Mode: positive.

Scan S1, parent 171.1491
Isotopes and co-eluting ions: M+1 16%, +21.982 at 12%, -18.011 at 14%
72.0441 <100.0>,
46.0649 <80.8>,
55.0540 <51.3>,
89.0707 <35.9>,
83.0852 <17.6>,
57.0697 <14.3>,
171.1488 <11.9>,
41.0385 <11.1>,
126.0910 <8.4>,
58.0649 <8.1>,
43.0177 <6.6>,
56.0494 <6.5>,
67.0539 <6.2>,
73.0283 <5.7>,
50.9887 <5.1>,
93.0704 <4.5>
3-Cyclohexyl-1,1-dimethylurea, CN(C)C(=O)NC1CCCCC1 or a close isomer (C9H18N2O, [M+H]+). RT 0.1 min. CE 35.
Chance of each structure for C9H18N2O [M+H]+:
- 3-Cyclohexyl-1,1-dimethylurea, CN(C)C(=O)NC1CCCCC1 (0.45)
- something else (0.55)
Fragment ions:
- m/z 41.0385 C3H5+
- m/z 43.0177 C2H3O+
- m/z 46.0649 C2H8N+
- m/z 55.0540 C4H7+
- m/z 56.0494 C3H6N+
- m/z 57.0697 C4H9+
- m/z 58.0649 C3H8N+
- m/z 67.0539 C5H7+
- m/z 72.0441 C3H6NO+
- m/z 83.0852 C6H11+
- m/z 89.0707 C3H9N2O+
- m/z 93.0704 C7H9+
- m/z 126.0910 C7H12NO+
- m/z 171.1488 C9H19N2O+ precursor

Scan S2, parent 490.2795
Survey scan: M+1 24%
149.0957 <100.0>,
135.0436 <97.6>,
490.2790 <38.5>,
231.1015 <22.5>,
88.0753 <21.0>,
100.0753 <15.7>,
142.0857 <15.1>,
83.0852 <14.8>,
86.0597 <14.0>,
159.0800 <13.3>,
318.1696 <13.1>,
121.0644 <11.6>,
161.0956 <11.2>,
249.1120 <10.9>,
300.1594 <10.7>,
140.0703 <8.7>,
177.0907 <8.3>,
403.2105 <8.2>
The ion is C27H40NO7+. RT 0.1 min. CE 35.
Fragment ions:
- m/z 83.0852 C6H11+
- m/z 86.0597 C4H8NO+
- m/z 88.0753 C4H10NO+
- m/z 100.0753 C5H10NO+
- m/z 121.0644 C8H9O+
- m/z 135.0436 C8H7O2+
- m/z 140.0703 C7H10NO2+
- m/z 142.0857 C7H12NO2+
- m/z 149.0957 C10H13O+
- m/z 159.0800 C11H11O+
- m/z 161.0956 C11H13O+
- m/z 177.0907 C11H13O2+
- m/z 231.1015 C14H15O3+
- m/z 249.1120 C14H17O4+
- m/z 318.1696 C18H24NO4+
- m/z 403.2105 C23H31O6+
- m/z 490.2790 C27H40NO7+ precursor

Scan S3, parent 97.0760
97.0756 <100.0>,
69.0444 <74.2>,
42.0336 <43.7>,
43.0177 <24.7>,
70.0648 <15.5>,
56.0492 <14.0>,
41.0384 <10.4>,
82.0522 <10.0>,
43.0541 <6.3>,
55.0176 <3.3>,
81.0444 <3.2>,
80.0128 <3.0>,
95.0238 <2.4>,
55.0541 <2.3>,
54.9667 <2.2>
Ion C5H9N2+, likely [M+H]+ of C5H8N2; structure open. RT 0.2 min. CE 35.
Fragment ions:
- m/z 41.0384 C3H5+
- m/z 42.0336 C2H4N+
- m/z 43.0541 C3H7+
- m/z 56.0492 C3H6N+
- m/z 69.0444 C3H5N2+
- m/z 70.0648 C4H8N+
- m/z 81.0444 C4H5N2+
- m/z 97.0756 C5H9N2+ precursor

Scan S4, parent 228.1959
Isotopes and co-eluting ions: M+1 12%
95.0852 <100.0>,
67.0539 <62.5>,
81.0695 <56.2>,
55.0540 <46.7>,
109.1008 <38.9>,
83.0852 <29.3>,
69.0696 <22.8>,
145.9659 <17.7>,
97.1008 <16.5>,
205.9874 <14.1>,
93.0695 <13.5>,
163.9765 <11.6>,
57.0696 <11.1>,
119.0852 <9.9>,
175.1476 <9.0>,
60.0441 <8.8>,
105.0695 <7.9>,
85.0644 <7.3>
The ion is C13H26NO2+. RT 0.2 min. CE 35.
Fragment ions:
- m/z 55.0540 C4H7+
- m/z 57.0696 C4H9+
- m/z 60.0441 C2H6NO+
- m/z 67.0539 C5H7+
- m/z 69.0696 C5H9+
- m/z 81.0695 C6H9+
- m/z 83.0852 C6H11+
- m/z 85.0644 C5H9O+
- m/z 93.0695 C7H9+
- m/z 95.0852 C7H11+
- m/z 97.1008 C7H13+
- m/z 105.0695 C8H9+
- m/z 109.1008 C8H13+
- m/z 119.0852 C9H11+
- m/z 175.1476 C13H19+

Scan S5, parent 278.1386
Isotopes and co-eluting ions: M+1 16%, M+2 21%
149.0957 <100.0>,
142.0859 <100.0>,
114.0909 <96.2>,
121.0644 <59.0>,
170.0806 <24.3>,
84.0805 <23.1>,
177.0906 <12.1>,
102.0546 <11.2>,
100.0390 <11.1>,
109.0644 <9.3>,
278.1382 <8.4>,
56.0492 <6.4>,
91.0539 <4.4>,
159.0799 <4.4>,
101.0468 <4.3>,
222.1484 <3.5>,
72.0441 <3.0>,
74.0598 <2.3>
The ion is C15H20NO4+. Likely class: Carboxylic acids and derivatives. RT 0.4 min. CE 35.
Fragment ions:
- m/z 56.0492 C3H6N+
- m/z 84.0805 C5H10N+
- m/z 91.0539 C7H7+
- m/z 100.0390 C4H6NO2+
- m/z 102.0546 C4H8NO2+
- m/z 109.0644 C7H9O+
- m/z 114.0909 C6H12NO+
- m/z 121.0644 C8H9O+
- m/z 142.0859 C7H12NO2+
- m/z 149.0957 C10H13O+
- m/z 159.0799 C11H11O+
- m/z 170.0806 C8H12NO3+
- m/z 177.0906 C11H13O2+
- m/z 278.1382 C15H20NO4+ precursor

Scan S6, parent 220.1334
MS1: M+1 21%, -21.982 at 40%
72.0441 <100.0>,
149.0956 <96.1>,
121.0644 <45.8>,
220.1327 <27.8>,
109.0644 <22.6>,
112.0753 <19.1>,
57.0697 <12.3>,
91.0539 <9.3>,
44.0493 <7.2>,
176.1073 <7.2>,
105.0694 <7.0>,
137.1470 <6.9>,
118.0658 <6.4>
The ion is C13H18NO2+. RT 0.5 min. CE 35.
Fragment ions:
- m/z 44.0493 C2H6N+
- m/z 57.0697 C4H9+
- m/z 72.0441 C3H6NO+
- m/z 91.0539 C7H7+
- m/z 105.0694 C8H9+
- m/z 109.0644 C7H9O+
- m/z 112.0753 C6H10NO+
- m/z 121.0644 C8H9O+
- m/z 149.0956 C10H13O+
- m/z 176.1073 C11H14NO+
- m/z 220.1327 C13H18NO2+ precursor

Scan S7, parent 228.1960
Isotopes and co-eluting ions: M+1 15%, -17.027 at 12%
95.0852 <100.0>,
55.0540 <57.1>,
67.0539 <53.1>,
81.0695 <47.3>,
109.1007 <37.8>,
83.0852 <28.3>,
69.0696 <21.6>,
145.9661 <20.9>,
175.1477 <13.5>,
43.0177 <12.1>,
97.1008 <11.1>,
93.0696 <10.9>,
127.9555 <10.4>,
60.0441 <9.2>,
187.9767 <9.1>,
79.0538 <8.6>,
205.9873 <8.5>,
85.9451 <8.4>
The ion is C13H26NO2+. RT 0.5 min. CE 35.
Fragment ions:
- m/z 43.0177 C2H3O+
- m/z 55.0540 C4H7+
- m/z 60.0441 C2H6NO+
- m/z 67.0539 C5H7+
- m/z 69.0696 C5H9+
- m/z 79.0538 C6H7+
- m/z 81.0695 C6H9+
- m/z 83.0852 C6H11+
- m/z 93.0696 C7H9+
- m/z 95.0852 C7H11+
- m/z 97.1008 C7H13+
- m/z 109.1007 C8H13+
- m/z 175.1477 C13H19+

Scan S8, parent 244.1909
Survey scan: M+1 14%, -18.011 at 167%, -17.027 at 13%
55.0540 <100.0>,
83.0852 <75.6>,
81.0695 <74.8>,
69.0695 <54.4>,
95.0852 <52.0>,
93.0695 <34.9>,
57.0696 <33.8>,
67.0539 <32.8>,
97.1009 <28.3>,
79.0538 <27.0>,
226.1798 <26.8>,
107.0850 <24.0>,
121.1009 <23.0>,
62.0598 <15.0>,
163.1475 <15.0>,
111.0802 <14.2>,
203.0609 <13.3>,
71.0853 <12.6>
Ion C13H26NO3+, likely [M+H]+ of C13H25NO3; structure open. RT 0.6 min. CE 35.
Fragment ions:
- m/z 55.0540 C4H7+
- m/z 57.0696 C4H9+
- m/z 62.0598 C2H8NO+
- m/z 67.0539 C5H7+
- m/z 69.0695 C5H9+
- m/z 71.0853 C5H11+
- m/z 79.0538 C6H7+
- m/z 81.0695 C6H9+
- m/z 83.0852 C6H11+
- m/z 93.0695 C7H9+
- m/z 95.0852 C7H11+
- m/z 97.1009 C7H13+
- m/z 107.0850 C8H11+
- m/z 111.0802 C7H11O+
- m/z 121.1009 C9H13+
- m/z 163.1475 C12H19+
- m/z 226.1798 C13H24NO2+

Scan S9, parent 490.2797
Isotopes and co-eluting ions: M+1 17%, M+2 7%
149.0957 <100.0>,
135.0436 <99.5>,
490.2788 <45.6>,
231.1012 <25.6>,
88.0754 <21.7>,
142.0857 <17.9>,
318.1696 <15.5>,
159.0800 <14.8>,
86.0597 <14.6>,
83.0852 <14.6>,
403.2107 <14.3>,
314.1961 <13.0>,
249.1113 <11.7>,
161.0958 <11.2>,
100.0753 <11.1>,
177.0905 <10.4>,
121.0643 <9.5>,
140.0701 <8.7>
The ion is C27H40NO7+. RT 0.6 min. CE 35.
Fragment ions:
- m/z 83.0852 C6H11+
- m/z 86.0597 C4H8NO+
- m/z 88.0754 C4H10NO+
- m/z 100.0753 C5H10NO+
- m/z 121.0643 C8H9O+
- m/z 135.0436 C8H7O2+
- m/z 140.0701 C7H10NO2+
- m/z 142.0857 C7H12NO2+
- m/z 149.0957 C10H13O+
- m/z 159.0800 C11H11O+
- m/z 161.0958 C11H13O+
- m/z 177.0905 C11H13O2+
- m/z 231.1012 C14H15O3+
- m/z 249.1113 C14H17O4+
- m/z 314.1961 C16H28NO5+
- m/z 318.1696 C18H24NO4+
- m/z 403.2107 C23H31O6+
- m/z 490.2788 C27H40NO7+ precursor

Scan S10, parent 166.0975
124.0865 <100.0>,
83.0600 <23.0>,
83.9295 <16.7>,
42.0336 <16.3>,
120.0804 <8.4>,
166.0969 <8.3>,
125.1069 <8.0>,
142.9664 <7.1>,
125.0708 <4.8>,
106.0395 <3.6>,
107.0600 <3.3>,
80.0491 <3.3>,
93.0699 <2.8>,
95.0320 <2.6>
Ion C8H12N3O+, likely [M+H]+ of C8H11N3O; structure open. RT 0.6 min. CE 35.
Fragment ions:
- m/z 42.0336 C2H4N+
- m/z 83.0600 C4H7N2+
- m/z 124.0865 C6H10N3+
- m/z 125.0708 C6H9N2O+
- m/z 166.0969 C8H12N3O+ precursor

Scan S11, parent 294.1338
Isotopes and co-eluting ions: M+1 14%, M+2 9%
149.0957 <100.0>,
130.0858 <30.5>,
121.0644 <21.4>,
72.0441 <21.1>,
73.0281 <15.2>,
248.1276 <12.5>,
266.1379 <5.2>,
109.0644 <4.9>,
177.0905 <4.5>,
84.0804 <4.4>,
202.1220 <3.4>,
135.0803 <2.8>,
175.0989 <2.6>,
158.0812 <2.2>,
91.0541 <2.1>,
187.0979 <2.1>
Ion C15H20NO5+, likely [M+H]+ of C15H19NO5; structure open. RT 0.6 min. CE 35.
Fragment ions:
- m/z 72.0441 C3H6NO+
- m/z 73.0281 C3H5O2+
- m/z 84.0804 C5H10N+
- m/z 109.0644 C7H9O+
- m/z 121.0644 C8H9O+
- m/z 130.0858 C6H12NO2+
- m/z 149.0957 C10H13O+
- m/z 177.0905 C11H13O2+
- m/z 248.1276 C14H18NO3+
- m/z 266.1379 C14H20NO4+

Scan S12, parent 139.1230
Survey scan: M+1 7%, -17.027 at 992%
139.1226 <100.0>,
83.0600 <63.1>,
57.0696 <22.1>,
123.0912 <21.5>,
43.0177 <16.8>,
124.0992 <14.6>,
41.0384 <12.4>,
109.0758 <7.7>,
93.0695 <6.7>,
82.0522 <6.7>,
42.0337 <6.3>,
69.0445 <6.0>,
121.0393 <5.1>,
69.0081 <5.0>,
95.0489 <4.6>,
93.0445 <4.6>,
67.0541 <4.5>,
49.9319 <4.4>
The ion is C8H15N2+. RT 0.7 min. CE 35.
Fragment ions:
- m/z 41.0384 C3H5+
- m/z 42.0337 C2H4N+
- m/z 57.0696 C4H9+
- m/z 67.0541 C5H7+
- m/z 69.0445 C3H5N2+
- m/z 83.0600 C4H7N2+
- m/z 93.0695 C7H9+
- m/z 109.0758 C6H9N2+
- m/z 123.0912 C7H11N2+
- m/z 139.1226 C8H15N2+ precursor

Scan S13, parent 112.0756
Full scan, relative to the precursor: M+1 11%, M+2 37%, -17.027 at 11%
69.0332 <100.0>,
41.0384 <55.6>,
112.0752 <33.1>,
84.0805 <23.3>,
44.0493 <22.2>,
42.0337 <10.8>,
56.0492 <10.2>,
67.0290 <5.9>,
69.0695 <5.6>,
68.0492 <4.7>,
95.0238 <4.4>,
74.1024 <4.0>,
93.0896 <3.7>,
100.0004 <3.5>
The ion is C6H10NO+. RT 0.7 min. CE 35.
Fragment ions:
- m/z 41.0384 C3H5+
- m/z 42.0337 C2H4N+
- m/z 44.0493 C2H6N+
- m/z 56.0492 C3H6N+
- m/z 68.0492 C4H6N+
- m/z 69.0332 C4H5O+
- m/z 69.0695 C5H9+
- m/z 84.0805 C5H10N+
- m/z 112.0752 C6H10NO+ precursor

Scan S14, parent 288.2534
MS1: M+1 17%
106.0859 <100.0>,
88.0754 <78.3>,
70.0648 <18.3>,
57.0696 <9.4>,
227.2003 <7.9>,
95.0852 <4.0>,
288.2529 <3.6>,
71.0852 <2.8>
[M+H]+ of Lauryl diethanolamide (C16H33NO3); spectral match. CCCCCCCCCCCC(=O)N(CCO)CCO Chain isomers are possible. Compound class: Lipids and lipid-like molecules / Fatty Acyls. RT 0.7 min. CE 35.
Fragment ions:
- m/z 57.0696 C4H9+
- m/z 70.0648 C4H8N+
- m/z 71.0852 C5H11+
- m/z 88.0754 C4H10NO+
- m/z 95.0852 C7H11+
- m/z 106.0859 C4H12NO2+
- m/z 227.2003 C14H27O2+
- m/z 288.2529 C16H34NO3+ precursor

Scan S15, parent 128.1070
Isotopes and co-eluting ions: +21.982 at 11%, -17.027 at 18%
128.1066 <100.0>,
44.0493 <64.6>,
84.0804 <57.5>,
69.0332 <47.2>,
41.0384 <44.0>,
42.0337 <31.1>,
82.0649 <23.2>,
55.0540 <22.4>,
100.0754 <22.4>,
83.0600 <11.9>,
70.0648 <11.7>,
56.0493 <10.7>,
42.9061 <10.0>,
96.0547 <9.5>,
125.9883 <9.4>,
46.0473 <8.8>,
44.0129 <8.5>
The ion is C7H14NO+. RT 0.8 min. CE 35.
Chance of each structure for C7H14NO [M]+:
- 1,1-dimethylpyrrolidin-1-ium-2-carbaldehyde, C[N+]1(C)CCCC1C=O (0.15)
- 1-ethyl-1-methylpyrrolidin-1-ium-2-one, CC[N+]1(C)CCCC1=O (0.04)
- something else (0.81)
Fragment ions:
- m/z 41.0384 C3H5+
- m/z 42.0337 C2H4N+
- m/z 44.0129 CH2NO+
- m/z 44.0493 C2H6N+
- m/z 55.0540 C4H7+
- m/z 56.0493 C3H6N+
- m/z 69.0332 C4H5O+
- m/z 70.0648 C4H8N+
- m/z 82.0649 C5H8N+
- m/z 84.0804 C5H10N+
- m/z 100.0754 C5H10NO+
- m/z 128.1066 C7H14NO+ precursor

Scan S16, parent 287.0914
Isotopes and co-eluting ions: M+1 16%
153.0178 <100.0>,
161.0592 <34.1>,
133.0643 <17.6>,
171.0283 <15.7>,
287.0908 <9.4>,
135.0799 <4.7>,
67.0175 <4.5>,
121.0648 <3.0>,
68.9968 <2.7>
[M+H]+ of isosakuranetin (C16H14O5); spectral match. COc1ccc(C2CC(=O)c3c(O)cc(O)cc3O2)cc1. Belongs to Flavonoids. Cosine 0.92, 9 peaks. RT 0.8 min. CE 35.
Fragment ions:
- m/z 67.0175 C4H3O+
- m/z 68.9968 C3HO2+
- m/z 121.0648 C8H9O+
- m/z 133.0643 C9H9O+
- m/z 135.0799 C9H11O+
- m/z 153.0178 C7H5O4+
- m/z 161.0592 C10H9O2+
- m/z 171.0283 C7H7O5+
- m/z 287.0908 C16H15O5+ precursor

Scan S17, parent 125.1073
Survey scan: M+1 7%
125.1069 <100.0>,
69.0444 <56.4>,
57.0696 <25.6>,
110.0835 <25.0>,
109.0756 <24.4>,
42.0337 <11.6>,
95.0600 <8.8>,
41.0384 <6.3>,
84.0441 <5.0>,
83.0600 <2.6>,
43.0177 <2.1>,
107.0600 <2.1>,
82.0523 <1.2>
The ion is C7H13N2+. Likely class: Azoles. RT 0.8 min. CE 35.
Fragment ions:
- m/z 41.0384 C3H5+
- m/z 42.0337 C2H4N+
- m/z 57.0696 C4H9+
- m/z 69.0444 C3H5N2+
- m/z 83.0600 C4H7N2+
- m/z 95.0600 C5H7N2+
- m/z 109.0756 C6H9N2+
- m/z 125.1069 C7H13N2+ precursor

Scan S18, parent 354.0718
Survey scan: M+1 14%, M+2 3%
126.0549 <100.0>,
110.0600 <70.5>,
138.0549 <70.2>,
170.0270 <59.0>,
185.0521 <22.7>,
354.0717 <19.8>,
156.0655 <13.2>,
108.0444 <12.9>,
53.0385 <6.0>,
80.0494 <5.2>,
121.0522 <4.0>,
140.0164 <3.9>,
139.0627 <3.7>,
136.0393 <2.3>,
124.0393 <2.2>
C15H13F2N3O3S, [M+H]+: 4'-O-Demethyl pantoprazole sulfide or an isomer (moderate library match). COc1c(CSc2nc3ccc(OC(F)F)cc3[nH]2)[nH]ccc1=O. RT 0.8 min. CE 35.
Fragment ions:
- m/z 53.0385 C4H5+
- m/z 185.0521 C8H7F2N2O+
- m/z 354.0717 C15H14F2N3O3S+ precursor

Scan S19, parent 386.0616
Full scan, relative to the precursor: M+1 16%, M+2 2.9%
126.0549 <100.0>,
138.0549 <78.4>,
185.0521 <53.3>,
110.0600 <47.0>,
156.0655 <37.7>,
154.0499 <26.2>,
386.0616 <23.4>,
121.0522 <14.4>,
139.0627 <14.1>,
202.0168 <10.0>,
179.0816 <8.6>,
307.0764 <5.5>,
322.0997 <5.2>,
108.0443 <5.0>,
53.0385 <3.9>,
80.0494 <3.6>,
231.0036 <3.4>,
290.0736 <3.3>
Ion C15H14F2N3O5S+, likely [M+H]+ of C15H13F2N3O5S; structure open. Likely class: Benzimidazoles. RT 0.8 min. CE 35.
Chance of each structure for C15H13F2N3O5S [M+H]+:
- COc1c(CS(=O)(=O)c2nc3ccc(OC(F)F)cc3[nH]2)[nH]ccc1=O (in silico) (0.18)
- something else (0.82)
Fragment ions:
- m/z 185.0521 C8H7F2N2O+
- m/z 386.0616 C15H14F2N3O5S+ precursor

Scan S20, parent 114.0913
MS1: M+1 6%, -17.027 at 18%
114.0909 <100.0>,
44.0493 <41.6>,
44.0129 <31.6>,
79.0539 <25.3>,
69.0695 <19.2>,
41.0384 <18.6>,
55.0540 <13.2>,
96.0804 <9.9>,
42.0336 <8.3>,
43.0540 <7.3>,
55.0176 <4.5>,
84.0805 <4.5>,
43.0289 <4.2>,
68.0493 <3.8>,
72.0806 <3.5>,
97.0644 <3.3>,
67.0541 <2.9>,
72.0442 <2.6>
The ion is C6H12NO+. RT 0.8 min. CE 35.
Fragment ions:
- m/z 41.0384 C3H5+
- m/z 42.0336 C2H4N+
- m/z 43.0540 C3H7+
- m/z 44.0129 CH2NO+
- m/z 44.0493 C2H6N+
- m/z 55.0176 C3H3O+
- m/z 55.0540 C4H7+
- m/z 67.0541 C5H7+
- m/z 68.0493 C4H6N+
- m/z 69.0695 C5H9+
- m/z 72.0442 C3H6NO+
- m/z 72.0806 C4H10N+
- m/z 79.0539 C6H7+
- m/z 84.0805 C5H10N+
- m/z 96.0804 C6H10N+
- m/z 97.0644 C6H9O+
- m/z 114.0909 C6H12NO+ precursor

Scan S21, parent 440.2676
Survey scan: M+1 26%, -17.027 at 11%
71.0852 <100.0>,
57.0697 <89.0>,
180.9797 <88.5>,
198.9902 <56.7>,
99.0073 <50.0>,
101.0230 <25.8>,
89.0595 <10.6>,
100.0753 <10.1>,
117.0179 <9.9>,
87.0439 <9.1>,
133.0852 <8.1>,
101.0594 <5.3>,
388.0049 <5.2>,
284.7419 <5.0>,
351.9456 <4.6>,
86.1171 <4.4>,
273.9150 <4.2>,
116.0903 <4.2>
The ion is C20H42NO7S+. Likely class: Fatty Acyls. RT 0.8 min. CE 35.
Fragment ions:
- m/z 57.0697 C4H9+
- m/z 71.0852 C5H11+
- m/z 87.0439 C4H7O2+
- m/z 89.0595 C4H9O2+
- m/z 99.0073 C4H3O3+
- m/z 101.0230 C4H5O3+
- m/z 101.0594 C5H9O2+
- m/z 117.0179 C4H5O4+
- m/z 133.0852 C6H13O3+
- m/z 180.9797 C4H5O6S+
- m/z 198.9902 C4H7O7S+

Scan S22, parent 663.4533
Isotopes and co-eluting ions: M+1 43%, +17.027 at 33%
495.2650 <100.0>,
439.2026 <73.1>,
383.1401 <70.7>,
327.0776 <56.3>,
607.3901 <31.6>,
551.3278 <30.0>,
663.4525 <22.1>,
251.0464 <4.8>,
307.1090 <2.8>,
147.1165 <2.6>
The ion is C42H64O4P+. Likely class: Organic phosphoric acids and derivatives. RT 0.9 min. CE 35.
Fragment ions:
- m/z 251.0464 C12H12O4P+
- m/z 327.0776 C18H16O4P+
- m/z 383.1401 C22H24O4P+
- m/z 439.2026 C26H32O4P+
- m/z 495.2650 C30H40O4P+
- m/z 551.3278 C34H48O4P+
- m/z 607.3901 C38H56O4P+
- m/z 663.4525 C42H64O4P+ precursor

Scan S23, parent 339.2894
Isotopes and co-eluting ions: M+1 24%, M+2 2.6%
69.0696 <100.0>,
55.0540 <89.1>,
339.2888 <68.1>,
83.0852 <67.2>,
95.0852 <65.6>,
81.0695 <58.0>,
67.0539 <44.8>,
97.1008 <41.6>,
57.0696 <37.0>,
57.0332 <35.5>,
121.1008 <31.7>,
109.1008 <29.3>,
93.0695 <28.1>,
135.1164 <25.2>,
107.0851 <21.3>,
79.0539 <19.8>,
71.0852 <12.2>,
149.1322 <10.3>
The ion is C21H39O3+. RT 0.9 min. CE 35.
Fragment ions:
- m/z 55.0540 C4H7+
- m/z 57.0332 C3H5O+
- m/z 57.0696 C4H9+
- m/z 67.0539 C5H7+
- m/z 69.0696 C5H9+
- m/z 71.0852 C5H11+
- m/z 79.0539 C6H7+
- m/z 81.0695 C6H9+
- m/z 83.0852 C6H11+
- m/z 93.0695 C7H9+
- m/z 95.0852 C7H11+
- m/z 97.1008 C7H13+
- m/z 107.0851 C8H11+
- m/z 109.1008 C8H13+
- m/z 121.1008 C9H13+
- m/z 135.1164 C10H15+
- m/z 149.1322 C11H17+
- m/z 339.2888 C21H39O3+ precursor

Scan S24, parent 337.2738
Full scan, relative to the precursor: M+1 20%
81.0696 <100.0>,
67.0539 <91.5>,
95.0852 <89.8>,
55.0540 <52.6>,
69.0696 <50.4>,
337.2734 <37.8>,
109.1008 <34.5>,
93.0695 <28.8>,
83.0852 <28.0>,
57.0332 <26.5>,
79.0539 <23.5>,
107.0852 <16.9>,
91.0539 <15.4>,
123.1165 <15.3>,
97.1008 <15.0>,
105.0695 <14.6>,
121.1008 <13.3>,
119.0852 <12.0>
The ion is C21H37O3+. RT 0.9 min. CE 35.
Fragment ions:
- m/z 55.0540 C4H7+
- m/z 57.0332 C3H5O+
- m/z 67.0539 C5H7+
- m/z 69.0696 C5H9+
- m/z 79.0539 C6H7+
- m/z 81.0696 C6H9+
- m/z 83.0852 C6H11+
- m/z 91.0539 C7H7+
- m/z 93.0695 C7H9+
- m/z 95.0852 C7H11+
- m/z 97.1008 C7H13+
- m/z 105.0695 C8H9+
- m/z 107.0852 C8H11+
- m/z 109.1008 C8H13+
- m/z 119.0852 C9H11+
- m/z 121.1008 C9H13+
- m/z 123.1165 C9H15+
- m/z 337.2734 C21H37O3+ precursor

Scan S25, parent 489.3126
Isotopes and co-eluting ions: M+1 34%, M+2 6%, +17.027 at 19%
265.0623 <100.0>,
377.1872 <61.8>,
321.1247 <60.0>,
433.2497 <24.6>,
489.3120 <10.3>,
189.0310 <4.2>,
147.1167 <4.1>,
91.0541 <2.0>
Ion C29H46O4P+, likely [M+H]+ of C29H45O4P; structure open. RT 0.9 min. CE 35.
Chance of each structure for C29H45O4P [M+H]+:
- bis(2,4-ditert-butylphenyl) methyl phosphate, COP(=O)(Oc1ccc(C(C)(C)C)cc1C(C)(C)C)Oc1ccc(C(C)(C)C)cc1C(C)(C)C (0.30)
- Cc1cc(C(C)(C)C)c(OP(=O)(O)Oc2ccc(C(C)(C)C)cc2C(C)(C)C)c(C(C)(C)C)c1 (in silico) (0.08)
- something else (0.62)
Fragment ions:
- m/z 147.1167 C11H15+
- m/z 189.0310 C7H10O4P+
- m/z 265.0623 C13H14O4P+
- m/z 321.1247 C17H22O4P+
- m/z 377.1872 C21H30O4P+
- m/z 433.2497 C25H38O4P+
- m/z 489.3120 C29H46O4P+ precursor

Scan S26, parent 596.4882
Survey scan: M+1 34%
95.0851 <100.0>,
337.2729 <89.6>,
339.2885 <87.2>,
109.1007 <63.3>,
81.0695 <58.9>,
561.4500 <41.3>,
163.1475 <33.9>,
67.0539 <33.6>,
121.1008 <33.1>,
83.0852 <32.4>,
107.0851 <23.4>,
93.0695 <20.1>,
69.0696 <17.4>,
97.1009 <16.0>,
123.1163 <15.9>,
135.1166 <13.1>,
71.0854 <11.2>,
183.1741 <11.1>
Ion formula probably C35H66NO6+. RT 0.9 min. CE 35.
Fragment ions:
- m/z 67.0539 C5H7+
- m/z 69.0696 C5H9+
- m/z 71.0854 C5H11+
- m/z 81.0695 C6H9+
- m/z 83.0852 C6H11+
- m/z 93.0695 C7H9+
- m/z 95.0851 C7H11+
- m/z 97.1009 C7H13+
- m/z 107.0851 C8H11+
- m/z 109.1007 C8H13+
- m/z 121.1008 C9H13+
- m/z 123.1163 C9H15+
- m/z 135.1166 C10H15+
- m/z 163.1475 C12H19+
- m/z 183.1741 C12H23O+
- m/z 337.2729 C21H37O3+
- m/z 339.2885 C21H39O3+
- m/z 561.4500 C35H61O5+

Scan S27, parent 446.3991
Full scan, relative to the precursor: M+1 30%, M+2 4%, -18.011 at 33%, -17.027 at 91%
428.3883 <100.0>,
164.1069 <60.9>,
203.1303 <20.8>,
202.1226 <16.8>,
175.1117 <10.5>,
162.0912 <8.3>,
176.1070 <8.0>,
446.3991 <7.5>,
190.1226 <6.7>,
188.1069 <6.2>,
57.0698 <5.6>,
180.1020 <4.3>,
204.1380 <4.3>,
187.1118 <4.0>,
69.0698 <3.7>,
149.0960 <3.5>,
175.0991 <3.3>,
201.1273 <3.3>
The ion is C29H52NO2+. RT 0.9 min. CE 35.
Chance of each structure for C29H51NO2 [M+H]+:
- Cc1c(C)c2c(c(C)c1NO)CCC(C)(CCCC(C)CCCC(C)CCCC(C)C)O2 (0.18)
- something else (0.82)
Fragment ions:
- m/z 57.0698 C4H9+
- m/z 162.0912 C10H12NO+
- m/z 164.1069 C10H14NO+
- m/z 175.1117 C12H15O+
- m/z 176.1070 C11H14NO+
- m/z 180.1020 C10H14NO2+
- m/z 188.1069 C12H14NO+
- m/z 190.1226 C12H16NO+
- m/z 202.1226 C13H16NO+
- m/z 203.1303 C13H17NO+•
- m/z 204.1380 C13H18NO+
- m/z 428.3883 C29H50NO+
- m/z 446.3991 C29H52NO2+ precursor

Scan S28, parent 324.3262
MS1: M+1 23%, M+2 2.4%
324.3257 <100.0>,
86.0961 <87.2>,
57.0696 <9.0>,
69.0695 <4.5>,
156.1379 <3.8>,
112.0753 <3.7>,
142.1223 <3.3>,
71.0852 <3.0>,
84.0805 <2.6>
Ion C21H42NO+, likely [M+H]+ of C21H41NO; structure open. RT 0.9 min. CE 35.
Chance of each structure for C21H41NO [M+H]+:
- 1-piperidin-1-ylhexadecan-1-one, CCCCCCCCCCCCCCCC(=O)N1CCCCC1 (0.30)
- something else (0.70)
Fragment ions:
- m/z 57.0696 C4H9+
- m/z 69.0695 C5H9+
- m/z 86.0961 C5H12N+
- m/z 112.0753 C6H10NO+
- m/z 156.1379 C9H18NO+
- m/z 324.3257 C21H42NO+ precursor

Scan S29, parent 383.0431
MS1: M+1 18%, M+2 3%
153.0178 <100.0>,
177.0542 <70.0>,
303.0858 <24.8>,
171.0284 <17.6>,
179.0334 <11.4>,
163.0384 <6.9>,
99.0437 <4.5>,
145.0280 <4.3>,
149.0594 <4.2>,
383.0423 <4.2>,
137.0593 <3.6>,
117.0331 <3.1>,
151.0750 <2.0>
Ion C16H15O9S+, likely [M+H]+ of C16H14O9S; structure open. RT 0.9 min. CE 35.
Chance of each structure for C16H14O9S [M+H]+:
- Hesperetin 7-sulfate, COc1ccc(C2CC(=O)c3c(O)cc(OS(=O)(=O)O)cc3O2)cc1O (0.09)
- COc1cc(C2CC(=O)c3c(O)cc(OS(=O)(=O)O)cc3O2)ccc1O (0.04)
- something else (0.87)
Fragment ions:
- m/z 99.0437 C5H7O2+
- m/z 145.0280 C9H5O2+
- m/z 149.0594 C9H9O2+
- m/z 153.0178 C7H5O4+
- m/z 163.0384 C9H7O3+
- m/z 171.0284 C7H7O5+
- m/z 177.0542 C10H9O3+
- m/z 179.0334 C9H7O4+
- m/z 303.0858 C16H15O6+
- m/z 383.0423 C16H15O9S+ precursor

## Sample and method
Species: Homo sapiens
Mass spectrometer: Thermo Orbitrap Fusion Lumos Tribrid
Run details: material: bone marrow serum; clinical group: leukemia, long-term responder to CD19 CAR T therapy; time: day 28 after CAR T infusion; treatment: CD19 CAR T cell therapy; method: HILIC positive; outcome: Long-term responders
Dataset: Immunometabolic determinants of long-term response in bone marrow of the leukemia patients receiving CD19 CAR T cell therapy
